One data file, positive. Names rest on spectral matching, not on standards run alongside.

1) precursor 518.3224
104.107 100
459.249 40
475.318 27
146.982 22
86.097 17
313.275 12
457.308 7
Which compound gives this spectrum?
Neutral losses: C3H9N (trimethylamine) to 459.249. Diagnostic: 104.107 choline. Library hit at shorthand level: LPC 16:0 | C24H50NO7P | [M+Na]+. Retention 7.5 min.

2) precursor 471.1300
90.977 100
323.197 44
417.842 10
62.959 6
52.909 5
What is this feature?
Unknown. Retention 7.4 min.

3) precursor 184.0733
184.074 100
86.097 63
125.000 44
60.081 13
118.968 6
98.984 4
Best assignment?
Peaks explained: 125.000 C2H6O4P+, 86.097 C5H12N+. Ion formula C5H15NO4P+; adduct and structure open. Retention 6.8 min.

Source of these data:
Species: Mus musculus
Instrument: Q Exactive
Preparation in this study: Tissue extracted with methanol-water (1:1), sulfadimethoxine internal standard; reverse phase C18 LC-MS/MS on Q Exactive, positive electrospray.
Sample metadata: material: ileum; extract: methanol-water (1:1); method: reverse phase C18, positive ESI, Q Exactive
Title: ABX 3D Mouse Plates 1-16
Keywords: 3DMouse
Accession: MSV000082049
